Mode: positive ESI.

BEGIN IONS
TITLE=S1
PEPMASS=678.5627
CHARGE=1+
263.2339 3
379.2849 11 C23H39O4+
381.3008 32 C23H41O4+
407.3163 41 C25H43O4+
573.4898 38 C37H65O4+
601.5170 6 C39H69O4+ (loss of C2H7NO2)
661.5331 5
678.5639 100 C41H76NO6+ precursor
END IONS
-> Ion C41H76NO6+, likely [M+NH4]+ of C41H72O6; structure open. Retention 494 s.

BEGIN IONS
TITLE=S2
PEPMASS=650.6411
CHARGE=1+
266.2840 4 C18H36N+
284.2955 12 C18H38NO+
302.3024 5
614.6218 5 C42H80NO+ (loss of 2 H2O)
632.6271 100
650.6445 100 C42H84NO3+ precursor
END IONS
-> Formula C42H83NO3 ([M+H]+), rings plus double bonds: 2. No structure assigned. Retention 489 s.

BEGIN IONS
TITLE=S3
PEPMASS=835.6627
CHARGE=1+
638.6021 2
652.5969 12
656.6154 4
776.5889 23 C44H84NNaO6P+ (loss of C3H9N)
777.6432 2
818.6634 3
830.6407 3
835.6616 100 C47H93N2NaO6P+ precursor
END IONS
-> Lipid SM 42:2;O2 (C47H93N2O6P, [M+Na]+); chains and positions are not fixed. Retention 454 s.

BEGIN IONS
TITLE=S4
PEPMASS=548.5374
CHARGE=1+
252.2662 5
264.2694 65 C18H34N+
282.2783 7 C18H36NO+
530.5288 12 C36H68NO+ (loss of H2O)
548.5405 100 C36H70NO2+ precursor
END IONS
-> Level 3: Cer 18:1;O2/18:0 | C36H71NO3 | [M+H-H2O]+. Retention 450 s.

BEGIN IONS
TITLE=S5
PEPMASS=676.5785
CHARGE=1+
252.2674 20 C17H34N+
264.2699 46 C18H34N+
269.2252 19 C20H29+
287.2352 16
292.3117 17
355.3195 100 C22H43O3+
355.3573 12 C23H47O2+
361.2818 22
616.1657 25
640.6628 21
641.5514 12 C42H73O4+ (loss of H2O + NH3)
658.6484 97
659.5511 42
659.5890 11 C42H77NO4+•
END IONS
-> Ion formula C42H78NO5+; adduct and structure open. Class: Glycerolipids. Retention 504 s.

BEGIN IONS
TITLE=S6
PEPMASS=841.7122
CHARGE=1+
184.0735 22 C5H15NO4P+
264.2687 1 C18H34N+
265.2704 1
643.6193 5
660.6335 1
661.6302 6
823.6829 21 C49H94NO6P+•
830.6565 2
841.7118 100 C49H98N2O6P+ precursor
END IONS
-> [M+H]+ of SM 44:2;O2, C49H97N2O6P (rule-based lipid annotation). Retention 482 s.

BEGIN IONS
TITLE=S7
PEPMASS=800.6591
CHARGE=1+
264.2695 18 C18H34N+
590.5855 10 C39H76NO2+
602.5862 46 C40H76NO2+
604.6011 6 C40H78NO2+
620.5966 54 C40H78NO3+
638.6052 6 C40H80NO4+
782.6475 100 C46H88NO8+ (loss of H2O)
800.6584 27 C46H90NO9+ precursor
END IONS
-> Ion C46H90NO9+, likely [M+H]+ of C46H89NO9; structure open. Retention 469 s.

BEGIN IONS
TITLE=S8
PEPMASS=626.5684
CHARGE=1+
313.2681 5
325.2806 4
327.2914 23 C20H39O3+
339.2895 21 C21H39O3+
341.3030 8
591.5349 100 C38H71O4+ (loss of H2O + NH3)
626.5724 30 C38H76NO5+ precursor
END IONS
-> Fragments are those of a diacylglycerol. Mass fits DG 35:1, C38H72O5, as [M+NH4]+. Sum composition; the individual chains are not resolved. Retention 499 s.

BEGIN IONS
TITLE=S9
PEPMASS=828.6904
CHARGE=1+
184.0734 6
630.6153 5 C42H80NO2+
648.6260 60 C42H82NO3+
666.6369 100 C42H84NO4+
793.6695 8
811.6804 5
828.6885 73 C48H94NO9+ precursor
END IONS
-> Ion C48H94NO9+, likely [M+H]+ of C48H93NO9; structure open. Retention 488 s.

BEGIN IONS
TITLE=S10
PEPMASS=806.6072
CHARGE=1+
386.2732 2
389.3021 5
390.2754 16 C20H41NO4P+
417.3359 34 C27H45O3+
418.3118 4
540.3376 3
609.5905 2
627.6172 2
627.6293 2
665.5861 15
788.5845 1
806.6047 100 C47H85NO7P+ precursor
END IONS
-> Ion C47H85NO7P+, likely [M+H]+ of C47H84NO7P; structure open. Class: Glycerophospholipids. Retention 461 s.

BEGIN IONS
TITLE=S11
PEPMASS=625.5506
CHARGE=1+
59.0619 86
327.2507 18
328.2656 100 C22H34NO+
354.2549 12 C19H34N2O4+•
354.2727 61
379.2931 44
380.2910 87 C23H40O4+•
497.3960 14 C28H53N2O5+
548.4644 15
548.4812 44 C35H64O4+•
END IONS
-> Ion formula C37H73N2O5+; adduct and structure open. Another ion of the same compound would help confirm this. Retention 453 s.

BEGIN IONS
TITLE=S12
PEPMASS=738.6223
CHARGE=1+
252.2675 1 C17H34N+
264.2689 18 C18H34N+
282.2778 1 C18H36NO+
558.5583 6 C38H72NO+
560.5769 2 C38H74NO+
576.5669 5 C42H72+•
695.4963 4
738.6206 100 C44H84NO7+ precursor
END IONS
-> Ion formula C44H84NO7+; adduct and structure open. Retention 445 s.

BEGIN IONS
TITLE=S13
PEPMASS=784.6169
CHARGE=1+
339.2918 2 C21H39O3+
390.2776 18
392.2950 3
393.3379 8 C25H45O3+
395.3516 36 C25H47O3+
518.3586 2 C27H53NO6P+
643.5994 14
782.0876 2
784.6185 100 C45H87NO7P+ precursor
END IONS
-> Ion C45H87NO7P+, likely [M+H]+ of C45H86NO7P; structure open. Class: Glycerophospholipids. Retention 497 s.

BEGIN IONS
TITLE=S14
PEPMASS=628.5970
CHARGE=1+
237.2235 1 C16H29O+
250.2511 2
252.2691 1 C17H34N+
262.2533 28 C18H32N+
264.2683 29 C18H34N+
280.2745 2
282.2776 6
311.2635 3 C22H33N+•
339.2899 5
429.0812 1
598.5907 1 C41H76NO+ (loss of CH2O)
610.5931 13 C42H76NO+ (loss of H2O)
628.5991 100 C42H78NO2+ precursor
END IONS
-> Ion formula C42H78NO2+; adduct and structure open. Retention 456 s.

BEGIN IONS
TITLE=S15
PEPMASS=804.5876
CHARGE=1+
184.0727 12 C5H15NO4P+
387.2891 34 C25H39O3+
390.2736 19
415.3196 49 C27H43O3+
418.3050 12
538.3285 4 C29H49NO6P+
605.5481 100
663.5714 30
746.5670 78 C45H79O6P+•
786.5711 4
END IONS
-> Ion formula C47H83NO7P+; adduct and structure open. Class: Glycerophospholipids. Retention 444 s.

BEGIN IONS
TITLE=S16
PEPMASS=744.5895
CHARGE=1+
321.3155 3 C22H41O+
339.2887 50 C21H39O3+
353.3032 7 C22H41O3+
392.2925 4 C20H43NO4P+
406.3078 24 C21H45NO4P+
462.2943 3
603.5687 19 C40H75O3+
744.5890 100 C42H83NO7P+ precursor
END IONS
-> Ion C42H83NO7P+, likely [M+H]+ of C42H82NO7P; structure open. Class: Glycerophospholipids. Retention 479 s.

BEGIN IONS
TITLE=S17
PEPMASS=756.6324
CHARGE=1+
252.2694 4 C17H34N+
264.2689 28 C18H34N+
282.2793 6 C18H36NO+
546.5594 4 C37H72NO+
558.5590 25 C38H72NO+
560.5734 5
576.5693 70 C38H74NO2+
594.5804 11 C38H76NO3+
738.6206 100 C44H84NO7+ (loss of H2O)
756.6298 26 C44H86NO8+ precursor
END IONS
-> Ion formula C44H86NO8+; adduct and structure open. Class: Sphingolipids. Retention 443 s.

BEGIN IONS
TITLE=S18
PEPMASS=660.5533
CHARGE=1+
203.1764 7
269.2275 12 C20H29+
287.2378 15 C20H31O+
295.2438 5 C22H31+
313.2520 8 C22H33O+
313.2727 33 C19H37O3+
337.2709 4
339.2878 94 C21H39O3+
361.2661 17
387.2887 28 C25H39O3+
625.5131 20
643.5220 45
643.5479 17
660.5530 100 C41H74NO5+ precursor
END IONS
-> Ion formula C41H74NO5+; adduct and structure open. Retention 461 s.

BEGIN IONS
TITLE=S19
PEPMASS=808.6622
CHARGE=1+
262.2536 10 C18H32N+
264.2692 17 C18H34N+
610.5914 21 C42H76NO+
628.6014 57
646.6124 8 C42H80NO3+
790.6528 100 C48H88NO7+ (loss of H2O)
808.6630 28 C48H90NO8+ precursor
END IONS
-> Ion C48H90NO8+, likely [M+H]+ of C48H89NO8; structure open. Class: Sphingolipids. Retention 452 s.

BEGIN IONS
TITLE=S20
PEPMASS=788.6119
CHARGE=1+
184.0737 6 C5H15NO4P+
603.5348 13 C39H71O4+
647.5946 94
788.6125 100 C44H87NO8P+ precursor
END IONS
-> Ion formula C44H87NO8P+; adduct and structure open. Class: Glycerophospholipids. Retention 492 s.

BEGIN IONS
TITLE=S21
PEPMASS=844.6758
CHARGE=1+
125.0005 2 C2H6O4P+
184.0734 20 C5H15NO4P+
184.9625 1
580.4327 2 C30H63NO7P+
841.9666 5
844.6750 100 C48H95NO8P+ precursor
END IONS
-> phosphatidylcholine; PC 40:1; C48H94NO8P; [M+H]+. Retention 495 s.

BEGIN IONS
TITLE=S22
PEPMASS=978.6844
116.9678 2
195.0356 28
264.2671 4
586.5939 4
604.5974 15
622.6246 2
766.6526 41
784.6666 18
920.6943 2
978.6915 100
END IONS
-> Unknown. Retention 477 s.

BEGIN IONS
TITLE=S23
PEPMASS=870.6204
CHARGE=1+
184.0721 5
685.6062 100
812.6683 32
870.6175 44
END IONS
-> Ion formula C48H89NO10P+; adduct and structure open. Class: Glycerophospholipids. Retention 437 s.

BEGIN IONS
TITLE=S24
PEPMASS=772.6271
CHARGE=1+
252.2685 4 C17H34N+
264.2688 23 C18H34N+
562.5533 10 C37H72NO2+
574.5543 48 C38H72NO2+
576.5680 7
592.5645 54 C38H74NO3+
610.5742 6 C38H76NO4+
754.6155 100 C44H84NO8+ (loss of H2O)
772.6234 35 C44H86NO9+ precursor
END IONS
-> Lipid HexCer 38:1;O3 (C44H85NO9, [M+H]+); chains and positions are not fixed. Retention 434 s.

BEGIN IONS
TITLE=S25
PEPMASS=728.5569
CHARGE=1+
265.2529 6 C18H33O+
292.2999 9 C20H38N+
305.2839 8 C21H37O+
308.2950 4 C20H38NO+
339.2887 98 C21H39O3+
390.2758 100 C20H41NO4P+
462.2971 19 C23H45NO6P+
464.3120 6 C23H47NO6P+
587.5370 69
710.5458 11
726.2161 4
728.5539 55 C41H79NO7P+ precursor
END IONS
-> C41H78NO7P, seen as [M+H]+: PE O-36:3. Belongs to ether phosphatidylethanolamine. Retention 433 s.

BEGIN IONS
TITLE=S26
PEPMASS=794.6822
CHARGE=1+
252.2688 2 C17H34N+
264.2693 19 C18H34N+
282.2796 2 C18H36NO+
368.3895 1 C24H50NO+
602.6213 2 C41H80NO+
614.6224 13 C42H80NO+
616.6371 4 C42H82NO+
632.6326 7 C42H82NO2+
792.1259 1
794.6832 100 C48H92NO7+ precursor
END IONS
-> Ion C48H92NO7+, likely [M+H-H2O]+ of C48H93NO8; structure open. Retention 504 s.

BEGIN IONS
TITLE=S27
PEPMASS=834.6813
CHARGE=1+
184.0679 4
262.2590 12
264.2707 5 C18H34N+
636.6049 12
654.6193 48 C44H80NO2+
672.6274 5 C44H82NO3+
775.6465 4 C48H87O7+ (loss of C2H5NO)
816.6683 100 C50H90NO7+ (loss of H2O)
END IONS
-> Ion C50H92NO8+, likely [M+H]+ of C50H91NO8; structure open. Class: Sphingolipids. Retention 462 s.

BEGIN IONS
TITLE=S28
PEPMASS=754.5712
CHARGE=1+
337.2733 2 C21H37O3+
339.2891 33 C21H39O3+
362.2770 2
365.3049 7 C23H41O3+
367.3204 4 C23H43O3+
388.2604 2 C20H39NO4P+
390.2768 3 C20H41NO4P+
416.2901 17 C26H40O4+•
462.2973 2 C23H45NO6P+
613.5527 34
754.5711 100 C43H81NO7P+ precursor
END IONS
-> Ion formula C43H81NO7P+; adduct and structure open. Class: Glycerophospholipids. Retention 443 s.

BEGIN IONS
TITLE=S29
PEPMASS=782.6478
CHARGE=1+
264.2683 21 C18H34N+
584.5711 14
602.5840 44 C40H76NO2+
620.5903 7
764.6364 100 C46H86NO7+ (loss of H2O)
782.6461 41 C46H88NO8+ precursor
END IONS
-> Ion C46H88NO8+, likely [M+H]+ of C46H87NO8; structure open. Retention 449 s.

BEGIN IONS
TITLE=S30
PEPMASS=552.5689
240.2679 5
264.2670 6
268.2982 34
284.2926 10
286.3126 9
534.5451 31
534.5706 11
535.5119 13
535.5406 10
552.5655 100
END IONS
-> No annotation. Retention 486 s.

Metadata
Sample origin: Mus musculus
This injection: material: Sciatic Nerve; method: positive ion mode; health: diabetic; genotype: db/db diabetic
Dataset: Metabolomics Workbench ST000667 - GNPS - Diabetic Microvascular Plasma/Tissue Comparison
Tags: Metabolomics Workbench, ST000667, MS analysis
